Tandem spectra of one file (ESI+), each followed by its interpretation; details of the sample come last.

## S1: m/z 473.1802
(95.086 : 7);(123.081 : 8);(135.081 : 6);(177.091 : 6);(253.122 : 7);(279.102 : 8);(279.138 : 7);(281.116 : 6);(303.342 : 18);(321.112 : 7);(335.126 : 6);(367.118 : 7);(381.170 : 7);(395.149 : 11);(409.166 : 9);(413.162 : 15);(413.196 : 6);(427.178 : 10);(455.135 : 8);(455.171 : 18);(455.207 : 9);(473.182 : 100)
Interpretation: Fragments: 455.171 C25H27O8+, 413.162 C23H25O7+, 395.149 C23H23O6+. Ion formula C25H29O9+; adduct and structure open. Confidence 0.90. tR 468 s.
Possible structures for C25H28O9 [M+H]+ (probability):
  Dhilirolide A, CC1OC(=O)C23C4(C)CC5OC56C(=CC(=O)OC6(C)C)C45CC(C)(C4(O)OC5(C)OC142)C31CO1 (7%)
  Penicianstinoid B, C=C1C2(C=CC(=O)OC2(C)C)CC(O)C2(C)C13OC14C(=O)OC(C)(C(=C)C12C(=O)OC4C)C3O (5%)
  something else (88%)

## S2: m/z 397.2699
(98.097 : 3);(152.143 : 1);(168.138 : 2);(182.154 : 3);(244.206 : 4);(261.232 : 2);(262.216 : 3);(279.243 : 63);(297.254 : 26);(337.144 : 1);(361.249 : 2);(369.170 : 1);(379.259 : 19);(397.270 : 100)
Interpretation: Tentative composition C21H37N2O5+. Confidence 0.57. tR 468 s.

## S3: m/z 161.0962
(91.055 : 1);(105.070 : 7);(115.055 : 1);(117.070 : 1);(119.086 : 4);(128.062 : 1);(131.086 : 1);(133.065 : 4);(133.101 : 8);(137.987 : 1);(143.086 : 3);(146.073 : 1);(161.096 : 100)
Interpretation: Fragment formulas: 133.101 C10H13+, 133.065 C9H9O+, 105.070 C8H9+. Ion formula C11H13O+; adduct and structure open. Confidence 1.00. tR 472 s.

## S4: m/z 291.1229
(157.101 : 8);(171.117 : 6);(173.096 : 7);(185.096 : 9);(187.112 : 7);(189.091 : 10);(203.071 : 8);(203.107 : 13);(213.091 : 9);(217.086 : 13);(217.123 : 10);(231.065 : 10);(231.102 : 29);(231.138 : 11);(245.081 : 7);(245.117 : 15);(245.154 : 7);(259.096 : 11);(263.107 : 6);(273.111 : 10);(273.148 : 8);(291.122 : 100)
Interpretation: Ion formula C16H19O5+; adduct and structure open. Confidence 1.00. tR 473 s.

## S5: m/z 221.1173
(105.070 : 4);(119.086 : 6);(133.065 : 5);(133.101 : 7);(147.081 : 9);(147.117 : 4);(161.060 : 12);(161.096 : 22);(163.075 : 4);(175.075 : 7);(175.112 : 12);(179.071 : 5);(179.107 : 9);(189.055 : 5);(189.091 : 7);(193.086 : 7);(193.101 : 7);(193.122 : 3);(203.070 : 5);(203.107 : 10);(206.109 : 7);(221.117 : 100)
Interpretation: Ion formula C13H17O3+; adduct and structure open. Confidence 1.00. tR 479 s.

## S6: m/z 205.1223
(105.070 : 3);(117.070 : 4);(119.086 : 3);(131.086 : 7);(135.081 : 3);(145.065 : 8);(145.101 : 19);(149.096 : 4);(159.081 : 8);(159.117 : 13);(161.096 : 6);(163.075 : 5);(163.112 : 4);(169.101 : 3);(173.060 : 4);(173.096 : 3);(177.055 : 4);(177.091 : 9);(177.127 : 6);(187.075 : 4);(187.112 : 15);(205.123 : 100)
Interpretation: Ion formula C13H17O2+; adduct and structure open. Confidence 1.00. tR 488 s.

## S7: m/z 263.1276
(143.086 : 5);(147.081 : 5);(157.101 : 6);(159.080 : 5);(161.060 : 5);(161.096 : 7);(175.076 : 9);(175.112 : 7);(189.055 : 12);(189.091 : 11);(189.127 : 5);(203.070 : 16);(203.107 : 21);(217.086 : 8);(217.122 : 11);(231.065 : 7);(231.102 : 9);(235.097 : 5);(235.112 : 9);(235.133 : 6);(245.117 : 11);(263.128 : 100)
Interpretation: Ion formula C15H19O4+; adduct and structure open. Confidence 1.00. tR 500 s.

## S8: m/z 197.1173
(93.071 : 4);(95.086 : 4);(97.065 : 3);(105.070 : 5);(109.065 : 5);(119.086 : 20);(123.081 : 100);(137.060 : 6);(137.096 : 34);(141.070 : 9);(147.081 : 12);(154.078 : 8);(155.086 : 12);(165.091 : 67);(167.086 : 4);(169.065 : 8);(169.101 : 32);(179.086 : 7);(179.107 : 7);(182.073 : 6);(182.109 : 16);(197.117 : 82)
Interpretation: Fragments: 165.091 C10H13O2+, 137.096 C9H13O+, 123.081 C8H11O+. Ion formula C11H17O3+; adduct and structure open. Confidence 1.00. tR 501 s.

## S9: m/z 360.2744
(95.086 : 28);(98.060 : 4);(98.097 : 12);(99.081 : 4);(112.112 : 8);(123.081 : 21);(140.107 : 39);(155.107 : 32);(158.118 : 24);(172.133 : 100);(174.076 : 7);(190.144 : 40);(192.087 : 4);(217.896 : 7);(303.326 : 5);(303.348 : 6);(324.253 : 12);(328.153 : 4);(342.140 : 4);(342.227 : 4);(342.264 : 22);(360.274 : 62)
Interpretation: Likely formula C19H37NO5 ([M+H]+, ion C19H38NO5+). Confidence 0.95. tR 502 s.

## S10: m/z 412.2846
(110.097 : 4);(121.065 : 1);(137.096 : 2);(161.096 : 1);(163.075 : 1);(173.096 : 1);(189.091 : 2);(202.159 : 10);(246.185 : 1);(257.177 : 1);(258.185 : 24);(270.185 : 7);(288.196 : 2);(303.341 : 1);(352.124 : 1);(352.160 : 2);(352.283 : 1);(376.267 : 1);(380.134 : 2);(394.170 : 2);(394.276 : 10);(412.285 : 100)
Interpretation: Ion formula C26H38NO3+; adduct and structure open. Confidence 1.00. tR 507 s.

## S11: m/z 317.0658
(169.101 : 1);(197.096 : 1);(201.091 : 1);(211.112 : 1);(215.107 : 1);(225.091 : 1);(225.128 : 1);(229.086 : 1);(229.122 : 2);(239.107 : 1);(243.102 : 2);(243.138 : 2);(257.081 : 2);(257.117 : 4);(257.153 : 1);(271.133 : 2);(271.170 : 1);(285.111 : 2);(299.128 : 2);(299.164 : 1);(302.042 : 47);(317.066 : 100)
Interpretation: Ion formula C16H13O7+; adduct and structure open. Confidence 0.99. tR 507 s.

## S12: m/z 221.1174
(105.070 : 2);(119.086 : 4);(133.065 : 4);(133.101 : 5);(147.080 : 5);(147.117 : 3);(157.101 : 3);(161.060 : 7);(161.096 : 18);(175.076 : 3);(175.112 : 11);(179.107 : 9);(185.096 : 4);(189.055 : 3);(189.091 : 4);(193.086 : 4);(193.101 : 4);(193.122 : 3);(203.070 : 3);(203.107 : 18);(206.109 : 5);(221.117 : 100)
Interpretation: Ion formula C13H17O3+; adduct and structure open. Confidence 0.99. tR 512 s.

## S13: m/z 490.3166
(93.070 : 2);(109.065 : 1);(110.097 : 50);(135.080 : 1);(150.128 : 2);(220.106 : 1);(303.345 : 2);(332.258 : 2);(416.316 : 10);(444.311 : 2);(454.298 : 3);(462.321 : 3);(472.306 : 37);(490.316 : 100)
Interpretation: Ion formula C28H44NO6+; adduct and structure open. Confidence 1.00. tR 521 s.

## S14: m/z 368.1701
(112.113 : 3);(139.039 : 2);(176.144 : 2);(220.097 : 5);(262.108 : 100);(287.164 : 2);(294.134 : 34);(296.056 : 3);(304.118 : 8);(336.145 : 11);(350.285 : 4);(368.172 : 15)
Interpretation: Fragments: 294.134 C15H20NO5+, 262.108 C14H16NO4+. Ion formula C18H26NO7+; adduct and structure open. Confidence 1.00. tR 527 s.

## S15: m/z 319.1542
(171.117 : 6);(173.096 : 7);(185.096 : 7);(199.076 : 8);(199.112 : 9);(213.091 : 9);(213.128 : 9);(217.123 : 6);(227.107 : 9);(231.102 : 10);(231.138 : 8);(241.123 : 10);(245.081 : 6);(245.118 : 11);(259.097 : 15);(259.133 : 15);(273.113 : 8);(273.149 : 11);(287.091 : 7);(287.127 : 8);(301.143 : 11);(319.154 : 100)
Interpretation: Fragment formulas: 273.149 C17H21O3+, 259.133 C16H19O3+, 259.097 C15H15O4+, 245.118 C15H17O3+, 241.123 C16H17O2+, 231.102 C14H15O3+. Ion formula C18H23O5+; adduct and structure open. Confidence 0.99. tR 531 s.

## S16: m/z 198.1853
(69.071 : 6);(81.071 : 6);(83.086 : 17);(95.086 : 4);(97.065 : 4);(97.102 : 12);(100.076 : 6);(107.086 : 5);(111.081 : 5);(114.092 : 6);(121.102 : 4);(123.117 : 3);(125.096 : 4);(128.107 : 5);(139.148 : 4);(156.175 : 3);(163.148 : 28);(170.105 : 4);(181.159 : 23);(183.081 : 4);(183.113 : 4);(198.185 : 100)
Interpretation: Ion formula C12H24NO+; adduct and structure open. Confidence 1.00. tR 541 s.

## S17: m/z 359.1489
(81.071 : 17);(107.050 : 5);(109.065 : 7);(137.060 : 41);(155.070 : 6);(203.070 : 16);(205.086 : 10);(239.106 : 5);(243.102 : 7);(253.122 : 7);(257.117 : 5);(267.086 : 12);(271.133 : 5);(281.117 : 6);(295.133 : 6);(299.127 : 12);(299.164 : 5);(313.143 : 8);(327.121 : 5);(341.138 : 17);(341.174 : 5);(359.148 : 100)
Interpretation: Main product ions: 267.086 C13H15O6+, 205.086 C12H13O3+, 203.070 C12H11O3+, 137.060 C8H9O2+, 109.065 C7H9O+, 81.071 C6H9+. Ion formula C20H23O6+; adduct and structure open. Confidence 1.00. tR 542 s.

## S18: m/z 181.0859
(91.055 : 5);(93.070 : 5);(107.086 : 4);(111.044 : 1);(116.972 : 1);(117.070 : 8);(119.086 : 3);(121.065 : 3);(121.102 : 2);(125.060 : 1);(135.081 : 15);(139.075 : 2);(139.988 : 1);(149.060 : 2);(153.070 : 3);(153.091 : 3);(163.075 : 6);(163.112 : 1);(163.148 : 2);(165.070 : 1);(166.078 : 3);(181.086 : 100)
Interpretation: Ion formula C10H13O3+; adduct and structure open. Confidence 1.00. tR 542 s.

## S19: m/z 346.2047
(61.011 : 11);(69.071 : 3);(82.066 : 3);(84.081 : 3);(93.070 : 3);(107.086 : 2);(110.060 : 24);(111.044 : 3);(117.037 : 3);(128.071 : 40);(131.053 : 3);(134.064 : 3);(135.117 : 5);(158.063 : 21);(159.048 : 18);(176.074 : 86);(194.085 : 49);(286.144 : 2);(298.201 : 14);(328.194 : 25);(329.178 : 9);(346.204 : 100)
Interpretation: Tentative composition C17H32NO4S+. Confidence 0.87. tR 548 s.

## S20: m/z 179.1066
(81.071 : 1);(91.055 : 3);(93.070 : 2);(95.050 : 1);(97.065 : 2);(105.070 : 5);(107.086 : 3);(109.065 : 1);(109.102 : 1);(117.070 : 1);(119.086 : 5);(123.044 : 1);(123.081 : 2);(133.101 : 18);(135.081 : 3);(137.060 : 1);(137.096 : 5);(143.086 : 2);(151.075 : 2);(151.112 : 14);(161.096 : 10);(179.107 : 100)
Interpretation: Peaks explained: 161.096 C11H13O+, 151.112 C10H15O+, 137.096 C9H13O+, 133.101 C10H13+, 119.086 C9H11+, 105.070 C8H9+. Ion formula C11H15O2+; adduct and structure open. Confidence 1.00. tR 553 s.

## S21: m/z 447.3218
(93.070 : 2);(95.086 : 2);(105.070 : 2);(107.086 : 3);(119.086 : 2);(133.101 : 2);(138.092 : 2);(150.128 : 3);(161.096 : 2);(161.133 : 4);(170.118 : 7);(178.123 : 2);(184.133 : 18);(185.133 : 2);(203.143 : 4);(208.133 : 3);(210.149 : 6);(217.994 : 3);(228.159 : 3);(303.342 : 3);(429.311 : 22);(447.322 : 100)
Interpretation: Ion formula C26H43N2O4+; adduct and structure open. Confidence 1.00. tR 553 s.

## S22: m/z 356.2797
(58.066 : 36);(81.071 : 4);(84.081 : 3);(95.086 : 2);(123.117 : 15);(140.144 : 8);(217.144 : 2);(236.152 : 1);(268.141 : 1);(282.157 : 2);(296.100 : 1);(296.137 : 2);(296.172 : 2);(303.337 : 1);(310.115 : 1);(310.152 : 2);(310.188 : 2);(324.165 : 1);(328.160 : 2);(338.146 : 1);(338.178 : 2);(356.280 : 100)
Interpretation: Likely formula C20H37NO4 ([M+H]+, ion C20H38NO4+). Confidence 0.93. tR 558 s.
Possible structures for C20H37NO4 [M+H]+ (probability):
  COC(=O)CCCCCCCCC(=O)OC1CC(C)(C)NC(C)(C)C1 (in silico) (18%)
  CC1(C)CC(OC(=O)CCCCCCCCCC(=O)O)CC(C)(C)N1 (in silico) (3%)
  something else (79%)

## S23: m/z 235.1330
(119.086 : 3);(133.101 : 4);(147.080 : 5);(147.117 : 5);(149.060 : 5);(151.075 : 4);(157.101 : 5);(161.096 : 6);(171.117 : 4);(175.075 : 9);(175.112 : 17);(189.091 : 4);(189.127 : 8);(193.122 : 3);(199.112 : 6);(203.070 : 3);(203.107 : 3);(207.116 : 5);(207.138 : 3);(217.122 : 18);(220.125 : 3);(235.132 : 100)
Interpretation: Ion formula C14H19O3+; adduct and structure open. Confidence 1.00. tR 560 s.

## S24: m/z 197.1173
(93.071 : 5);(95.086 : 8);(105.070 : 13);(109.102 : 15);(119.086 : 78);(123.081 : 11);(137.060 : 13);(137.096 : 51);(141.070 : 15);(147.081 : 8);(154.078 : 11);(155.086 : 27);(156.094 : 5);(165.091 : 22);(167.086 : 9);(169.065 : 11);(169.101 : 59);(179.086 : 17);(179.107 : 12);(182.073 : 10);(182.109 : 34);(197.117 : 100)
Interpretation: Main product ions: 165.091 C10H13O2+, 137.096 C9H13O+, 137.060 C8H9O2+, 119.086 C9H11+, 109.102 C8H13+, 105.070 C8H9+. Ion formula C11H17O3+; adduct and structure open. Confidence 0.99. tR 573 s.

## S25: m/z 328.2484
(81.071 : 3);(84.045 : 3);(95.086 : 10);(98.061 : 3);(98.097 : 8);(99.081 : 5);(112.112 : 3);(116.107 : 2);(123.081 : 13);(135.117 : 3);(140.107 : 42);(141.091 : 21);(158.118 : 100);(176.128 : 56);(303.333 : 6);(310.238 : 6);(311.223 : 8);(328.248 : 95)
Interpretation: C18H33NO4, [M+H]+: CC(C)CC1NC(=O)CCCCCCCC(C)OC(=O)CC1O or an isomer (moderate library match). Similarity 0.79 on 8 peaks. tR 574 s.

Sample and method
Listed for the study as a whole: Synechococcus, environmental samples
Mass spectrometer: Orbitrap QExactive HF
Preparation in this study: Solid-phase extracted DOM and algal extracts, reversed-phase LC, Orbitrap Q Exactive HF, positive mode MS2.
Material: marine DOM
Dataset: DOM Interlab-LCMS 2021 - lab15
Accession: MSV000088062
